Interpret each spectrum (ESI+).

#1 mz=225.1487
top [50-100%]: 83.0493 [C5H7O+],99.0441 [C5H7O2+],225.1484 [precursor]
high [15-50%]: 71.0494 [C4H7O+],81.0701 [C6H9+],85.0649 [C5H9O+],107.0855 [C8H11+],109.0648 [C7H9O+],109.1012 [C8H13+],119.0491 [C8H7O+],123.0804,125.0961,149.0962 [C10H13O+ (loss of C3H8O2)],155.1067 [C9H15O2+ (loss of C4H6O)],163.0754 [C10H11O2+ (loss of C3H10O)],207.1380 [C13H19O2+ (loss of H2O)]
mid [4-15%]: 55.0547 [C4H7+],67.0546 [C5H7+],93.0699 [C7H9+],95.0492 [C6H7O+],95.0856 [C7H11+],105.0699 [C8H9+],119.0855 [C9H11+],121.1012,133.1012 [C10H13+ (loss of C3H8O3)],137.0961 [C9H13O+ (loss of C4H8O2)],147.1169 [C11H15+ (loss of C2H6O3)],180.1379
Interpretation: Composition C13H21O3+; not identified further. tR 166 s.

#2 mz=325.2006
top [50-100%]: 81.0700 [C6H9+],93.0699 [C7H9+],95.0855 [C7H11+],99.0440 [C5H7O2+],107.0855 [C8H11+],109.0648 [C7H9O+],123.0804,125.0961,137.0960 [C9H13O+],163.1118 [C11H15O+],289.1791 [C18H25O3+ (loss of 2 H2O)],307.1895 [C18H27O4+ (loss of H2O)],325.1985 [precursor]
high [15-50%]: 83.0493 [C5H7O+],95.0491 [C6H7O+],97.0648 [C6H9O+],99.0804 [C6H11O+],109.1011 [C8H13+],111.0804 [C7H11O+],119.0855 [C9H11+],121.0647 [C8H9O+],121.1012,135.0804 [C9H11O+],139.0753 [C8H11O2+],141.0909 [C8H13O2+],149.0961 [C10H13O+],165.0910 [C10H13O2+],271.1689 [C18H23O2+ (loss of 3 H2O)]
Interpretation: Composition C18H29O5+; not identified further. tR 169 s.

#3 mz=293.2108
top [50-100%]: 81.0700 [C6H9+],107.0855 [C8H11+],275.1999 [C18H27O2+ (loss of H2O)]
high [15-50%]: 67.0546 [C5H7+],69.0702 [C5H9+],79.0544 [C6H7+],83.0857 [C6H11+],91.0542 [C7H7+],93.0699 [C7H9+],95.0855 [C7H11+],97.0648 [C6H9O+],97.1012 [C7H13+],105.0698 [C8H9+],109.0648 [C7H9O+],109.1012 [C8H13+],119.0855 [C9H11+],121.1012,123.0804,125.0961,133.1011 [C10H13+],145.1011 [C11H13+],147.1168 [C11H15+],149.0961 [C10H13O+],159.1169 [C12H15+],163.1117 [C11H15O+],257.1898 [C18H25O+ (loss of 2 H2O)],276.2034,293.2101 [precursor]
Interpretation: Composition C18H29O3+; not identified further. tR 170 s.

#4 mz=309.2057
top [50-100%]: 99.0440 [C5H7O2+],125.0960,273.1849,291.1944 [C18H27O3+ (loss of H2O)]
high [15-50%]: 71.0494 [C4H7O+],81.0700 [C6H9+],83.0492 [C5H7O+],85.0649 [C5H9O+],93.0698 [C7H9+],95.0855 [C7H11+],97.1011 [C7H13+],99.0804 [C6H11O+],107.0855 [C8H11+],109.0648 [C7H9O+],109.1012 [C8H13+],119.0854 [C9H11+],121.1011,123.0803,135.0803 [C9H11O+],137.0960 [C9H13O+],145.1010 [C11H13+],147.1167 [C11H15+],149.0961 [C10H13O+],153.0909 [C9H13O2+],163.1117 [C11H15O+],165.0910 [C10H13O2+],205.1222 [C13H17O2+],309.2033 [precursor]
Interpretation: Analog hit: FA 18:3;O2 | [M+H-H2O]+ | delta +15.9949 | +O. (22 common, 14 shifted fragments) That gives C18H29O4+. The link is tentative. tR 172 s.

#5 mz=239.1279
top [50-100%]: 105.0334 [C7H5O+],163.0753 [C10H11O2+ (loss of C3H8O2)]
mid [4-15%]: 106.0367,164.0787
low [0-4%]: 59.0496,91.0542,95.0490
Interpretation: C13H19O4+; most likely C13H18O4 as [M+H]+. No structure assigned. tR 173 s.

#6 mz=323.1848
top [50-100%]: 323.1830 [precursor]
high [15-50%]: 71.0494 [C4H7O+],81.0701 [C6H9+],85.0649 [C5H9O+],93.0699 [C7H9+],95.0492 [C6H7O+],95.0855 [C7H11+],97.0648 [C6H9O+],99.0441 [C5H7O2+],99.0805 [C6H11O+],107.0855 [C8H11+],109.0648 [C7H9O+],109.1012 [C8H13+],111.0805 [C7H11O+],119.0855 [C9H11+],123.0804,125.0962,135.0804 [C9H11O+],137.0961 [C9H13O+],149.0599 [C9H9O2+],149.0962 [C10H13O+],151.0755 [C9H11O2+],153.0910 [C9H13O2+],161.0962 [C11H13O+],221.1173 [C13H17O3+],259.1689 [C17H23O2+ (loss of CH2O2 + H2O)],287.1636 [C18H23O3+ (loss of 2 H2O)],305.1737 [C18H25O4+ (loss of H2O)]
Interpretation: Composition C18H27O5+; not identified further. tR 174 s.

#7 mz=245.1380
top [50-100%]: 97.1012 [C7H13+],125.0961,189.1121 [C9H17O4+ (loss of C3H4O)],245.1378 [precursor]
high [15-50%]: 55.0547 [C4H7+],67.0546 [C5H7+],83.0856 [C6H11+],107.0855 [C8H11+],171.1015 [C9H15O3+ (loss of C3H6O2)],226.1802
mid [4-15%]: 57.0340 [C3H5O+],69.0338 [C4H5O+],69.0702 [C5H9+],79.0544 [C6H7+],81.0700 [C6H9+],93.0700 [C7H9+],95.0855,98.1045,109.1011 [C8H13+],111.0804 [C7H11O+],126.0994,135.0803 [C9H11O+],143.1065,153.0910 [C9H13O2+ (loss of C3H8O3)],163.1483,180.1747,190.1155,227.1276
Interpretation: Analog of Diethyl 2-methyl-3-oxosuccinate (CCOC(=O)C(=O)C(C)C(=O)OCC); mass difference +42.0470, +C3H6. (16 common, 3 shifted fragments) Formula C12H20O5, [M+H]+. The link is tentative. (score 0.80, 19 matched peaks). tR 176 s.

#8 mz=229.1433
top [50-100%]: 67.0546 [C5H7+],109.1012 [C8H13+]
high [15-50%]: 173.1172 [C9H17O3+ (loss of C3H4O)],229.1434 [precursor]
mid [4-15%]: 55.0547 [C4H7+],57.0340 [C3H5O+],59.0496 [C3H7O+],71.0494 [C4H7O+],81.0701 [C6H9+],83.0857 [C6H11+],91.0542 [C7H7+],93.0699 [C7H9+],95.0855 [C7H11+],110.1045,111.0804 [C7H11O+],119.0855 [C9H11+],137.0961 [C9H13O+ (loss of C3H8O3)],155.1066 [C9H15O2+ (loss of C3H6O2)]
low [0-4%]: 68.0579,69.0702,85.0649,101.0233,103.0390,107.0855,125.0959,147.1167,174.1208,195.1378
Interpretation: C12H21O4+; most likely C12H20O4 as [M+H]+. No structure assigned. tR 178 s.

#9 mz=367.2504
top [50-100%]: 95.0856 [C7H11+],107.0856 [C8H11+],275.2003 [C18H27O2+ (loss of C3H8O3)],367.2491 [precursor]
high [15-50%]: 67.0546 [C5H7+],71.0859 [C5H11+],81.0701 [C6H9+],93.0699 [C7H9+],95.0492 [C6H7O+],99.0441 [C5H7O2+],99.0805 [C6H11O+],109.0649 [C7H9O+],109.1013 [C8H13+],111.0805 [C7H11O+],119.0855 [C9H11+],121.1012,123.0804,125.0961,133.1012 [C10H13+],137.0960 [C9H13O+],145.1013 [C11H13+],149.0963 [C10H13O+],151.1119 [C10H15O+],155.1067 [C9H15O2+],163.1117 [C11H15O+],177.1274 [C12H17O+],293.2105 [C18H29O3+ (loss of C3H6O2)],349.2002
Interpretation: Composition C21H35O5+; not identified further. tR 182 s.

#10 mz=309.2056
top [50-100%]: 99.0441 [C5H7O2+],123.0804,291.1945 [C18H27O3+ (loss of H2O)],309.2036 [precursor]
high [15-50%]: 71.0494 [C4H7O+],71.0858 [C5H11+],81.0700 [C6H9+],85.0649 [C5H9O+],93.0699 [C7H9+],95.0491 [C6H7O+],95.0855 [C7H11+],97.1012 [C7H13+],99.0804 [C6H11O+],107.0855 [C8H11+],109.0648 [C7H9O+],109.1012 [C8H13+],119.0856 [C9H11+],121.1012,125.0961,127.1117,135.0804 [C9H11O+],137.0961 [C9H13O+],149.0961 [C10H13O+],163.1118 [C11H15O+],165.0910 [C10H13O2+],193.1223 [C12H17O2+],205.1223 [C13H17O2+],273.1845
Interpretation: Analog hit: FA 18:3;O2 | [M+H-H2O]+ | delta +15.9949 | +O. (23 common, 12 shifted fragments) Ion formula C18H29O4+. The link is tentative. tR 183 s.

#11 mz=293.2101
top [50-100%]: 81.0700 [C6H9+],93.0699 [C7H9+],95.0855 [C7H11+],99.0441 [C5H7O2+],107.0855 [C8H11+],119.0856 [C9H11+],123.0804,149.0961 [C10H13O+],275.2002 [C18H27O2+ (loss of H2O)],293.2107 [precursor]
high [15-50%]: 67.0546 [C5H7+],79.0544 [C6H7+],95.0492 [C6H7O+],99.0804 [C6H11O+],105.0699 [C8H9+],109.0649 [C7H9O+],109.1012 [C8H13+],121.1012,125.0960,131.0855 [C10H11+],133.1012 [C10H13+],137.0960 [C9H13O+],145.1011 [C11H13+],147.1169 [C11H15+],151.1117 [C10H15O+],163.1119 [C11H15O+],165.0911 [C10H13O2+],275.1642
Interpretation: Composition C18H29O3+; not identified further. tR 184 s.

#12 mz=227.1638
top [50-100%]: 71.0495 [C4H7O+],99.0441 [C5H7O2+],123.0804,151.1119 [C10H15O+ (loss of C3H8O2)],209.1537 [C13H21O2+ (loss of H2O)]
high [15-50%]: 67.0546 [C5H7+],81.0701 [C6H9+],85.0649 [C5H9O+],93.0699 [C7H9+],95.0856 [C7H11+],97.0648 [C6H9O+],97.1012 [C7H13+],99.0804 [C6H11O+],107.0855 [C8H11+],109.1012 [C8H13+],111.0805 [C7H11O+],121.1012,125.0961,127.1118 [C8H15O+],133.1012 [C10H13+ (loss of C3H10O3)],135.0805,149.1326 [C11H17+ (loss of C2H6O3)],153.0911 [C9H13O2+ (loss of C4H10O)],167.1432 [C11H19O+ (loss of C2H4O2)],173.1326 [C13H17+ (loss of 3 H2O)],189.1121,191.1430 [C13H19O+ (loss of 2 H2O)]
mid [4-15%]: 83.0857 [C6H11+]
Interpretation: C13H23O3+; most likely C13H22O3 as [M+H]+. No structure assigned. tR 187 s.
Structure candidates for C13H22O3 [M+H]+, most likely first: 6,6-dimethyl-2,5,10-undecanetrione, CC(=O)CCCC(C)(C)C(=O)CCC(C)=O (0.18); none of these (0.82)

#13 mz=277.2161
top [50-100%]: 277.2159 [precursor]
high [15-50%]: 67.0546 [C5H7+],69.0702 [C5H9+],79.0544 [C6H7+],81.0701 [C6H9+],83.0857 [C6H11+],93.0699 [C7H9+],95.0856 [C7H11+],99.0441 [C5H7O2+],105.0700 [C8H9+],107.0856 [C8H11+],109.1013 [C8H13+],111.0805 [C7H11O+],119.0856 [C9H11+],121.1012,133.1013 [C10H13+],135.1168 [C10H15+],147.1169 [C11H15+],149.1327 [C11H17+]
mid [4-15%]: 55.0548 [C4H7+],71.0858 [C5H11+],85.0650 [C5H9O+],91.0543 [C7H7+],99.0805 [C6H11O+],145.1011 [C11H13+],149.0963 [C10H13O+],161.1326 [C12H17+],259.2053 [C18H27O+ (loss of H2O)]
Interpretation: Composition C18H29O2+; not identified further. tR 187 s.

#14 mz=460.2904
top [50-100%]: 99.0441 [C5H7O2+],107.0855 [C8H11+],125.0961,163.1118 [C11H15O+],217.1433 [C11H21O4+],227.1278 [C12H19O4+]
high [15-50%]: 59.0496 [C3H7O+],71.0494 [C4H7O+],81.0701 [C6H9+],83.0493 [C5H7O+],85.0649 [C5H9O+],93.0699 [C7H9+],95.0492 [C6H7O+],95.0856 [C7H11+],97.1012 [C7H13+],109.0649 [C7H9O+],109.1012 [C8H13+],119.0855 [C9H11+],121.1011,123.0804,133.1011 [C10H13+],135.1167 [C10H15+],143.1066 [C8H15O2+],149.0962 [C10H13O+],155.1065 [C9H15O2+],209.1169 [C12H17O3+],283.1535 [C15H23O5+],425.2547 [C23H37O7+ (loss of H2O + NH3)]
Interpretation: C23H42NO8+; most likely C23H38O8 as [M+NH4]+. No structure assigned. tR 194 s.

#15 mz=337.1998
top [50-100%]: 337.1982 [precursor]
high [15-50%]: 81.0700 [C6H9+],93.0699 [C7H9+],95.0855 [C7H11+],107.0856 [C8H11+],125.0961,291.1947 [C18H27O3+ (loss of CH2O2)],319.1898 [C19H27O4+ (loss of H2O)]
mid [4-15%]: 71.0858 [C5H11+],85.0649 [C5H9O+],95.0492 [C6H7O+],97.0648 [C6H9O+],99.0441 [C5H7O2+],99.0803 [C6H11O+],105.0698 [C8H9+],109.0648 [C7H9O+],109.1012 [C8H13+],119.0856 [C9H11+],121.1010,123.0804,135.0802 [C9H11O+],137.0598 [C8H9O2+],145.1010 [C11H13+],149.0963 [C10H13O+],153.0909 [C9H13O2+],167.1066 [C10H15O2+],301.1790 [C19H25O3+ (loss of 2 H2O)],319.2261
Interpretation: Ion formula probably C19H29O5+. tR 194 s.

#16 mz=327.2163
top [50-100%]: 81.0700 [C6H9+],93.0699 [C7H9+],95.0855 [C7H11+],99.0441,99.0804,107.0855 [C8H11+],123.0804,125.0961,291.1946
high [15-50%]: 55.0547 [C4H7+],67.0546 [C5H7+],71.0495 [C4H7O+],71.0858,83.0857 [C6H11+],85.0649 [C5H9O+],97.1012 [C7H13+],109.1012 [C8H13+],111.0804 [C7H11O+],119.0855 [C9H11+],121.1011,133.1011 [C10H13+],137.0961 [C9H13O+],149.0962 [C10H13O+],153.0910 [C9H13O2+],155.1066 [C9H15O2+],193.1223 [C12H17O2+],273.1845,309.2045 [C18H29O4+ (loss of H2O)]
Interpretation: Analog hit: FA 18:3;O2 | [M+H-H2O]+ | delta +34.0055 | +H2O2. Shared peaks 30, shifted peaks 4. That gives C18H31O5+. The formula is firmer than the structure. tR 196 s.

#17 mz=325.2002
top [50-100%]: 99.0441 [C5H7O2+]
high [15-50%]: 71.0494 [C4H7O+],71.0858 [C5H11+],81.0701 [C6H9+],93.0699 [C7H9+],95.0855 [C7H11+],99.0804 [C6H11O+],107.0855 [C8H11+],109.0648 [C7H9O+],109.1013 [C8H13+],123.0804,289.1783 [C18H25O3+ (loss of 2 H2O)],307.1886 [C18H27O4+ (loss of H2O)],325.1975 [precursor]
mid [4-15%]: 55.0547 [C4H7+],67.0546 [C5H7+],83.0493 [C5H7O+],111.0804 [C7H11O+],119.0856 [C9H11+],125.0962,135.0804 [C9H11O+],135.1168 [C10H15+],137.0960 [C9H13O+],147.1167 [C11H15+],149.0962 [C10H13O+],151.0754 [C9H11O2+],153.0910 [C9H13O2+],261.1840 [C17H25O2+ (loss of CH2O2 + H2O)]
Interpretation: Composition C18H29O5+; not identified further. tR 197 s.

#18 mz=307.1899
top [50-100%]: 205.1224 [C13H17O2+],289.1794 [C18H25O3+ (loss of H2O)]
high [15-50%]: 107.0855 [C8H11+],163.0754 [C10H11O2+],206.1257,290.1826
mid [4-15%]: 57.0704 [C4H9+],67.0546 [C5H7+],79.0544 [C6H7+],81.0701 [C6H9+],85.0649 [C5H9O+],93.0699 [C7H9+],95.0855 [C7H11+],97.0648 [C6H9O+],107.0492 [C7H7O+],109.1012 [C8H13+],125.0961,135.0804 [C9H11O+],149.0961 [C10H13O+],153.0910 [C9H13O2+],163.1117 [C11H15O+],171.1017 [C9H15O3+],175.1118 [C12H15O+],191.1066 [C12H15O2+],243.1743 [C17H23O+ (loss of CH2O2 + H2O)],261.1848 [C17H25O2+ (loss of CH2O2)],271.1689 [C18H23O2+ (loss of 2 H2O)],307.1886 [precursor]
Interpretation: Composition C18H27O4+; not identified further. tR 201 s.

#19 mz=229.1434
top [50-100%]: 67.0546 [C5H7+],109.1012 [C8H13+]
high [15-50%]: 173.1173 [C9H17O3+ (loss of C3H4O)],229.1433 [precursor]
mid [4-15%]: 57.0340 [C3H5O+],71.0495 [C4H7O+],81.0700 [C6H9+],83.0856 [C6H11+],85.0649 [C5H9O+],91.0542 [C7H7+],95.0856 [C7H11+],110.1045,111.0804 [C7H11O+],119.0856 [C9H11+],137.0961 [C9H13O+ (loss of C3H8O3)],155.1066 [C9H15O2+ (loss of C3H6O2)]
low [0-4%]: 55.0547,59.0496,68.0579,69.0702,71.0859,93.0699,95.0492,99.0803,103.0391,107.0854,113.0594,174.1208
Interpretation: C12H21O4+; most likely C12H20O4 as [M+H]+. No structure assigned. tR 203 s.

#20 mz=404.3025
top [50-100%]: 229.1435 [C12H21O4+]
high [15-50%]: 67.0546 [C5H7+],109.1012 [C8H13+],155.1067 [C9H15O2+],173.1173 [C9H17O3+]
mid [4-15%]: 57.0340 [C3H5O+],69.0702 [C5H9+],81.0700 [C6H9+],83.0856 [C6H11+],93.0699 [C7H9+],95.0855 [C7H11+],103.0389 [C4H7O3+],107.0855 [C8H11+],111.0805 [C7H11O+],119.0856 [C9H11+],125.0961,137.0961 [C9H13O+],227.1279,230.1468,277.2157 [C18H29O2+],351.2535 [C21H35O4+ (loss of 2 H2O + NH3)]
low [0-4%]: 91.0542,97.1012,99.0805,110.1045,121.1011,135.1167,269.1743
Interpretation: C21H42NO6+; most likely C21H38O6 as [M+NH4]+. No structure assigned. tR 204 s.

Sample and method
Sample origin: Homo sapiens
Acquired on: Q Exactive
Sample: material: arm skin swab; extract: ethanol-water (9:1); method: C18 reverse phase, positive ESI, Q Exactive; time: day 4
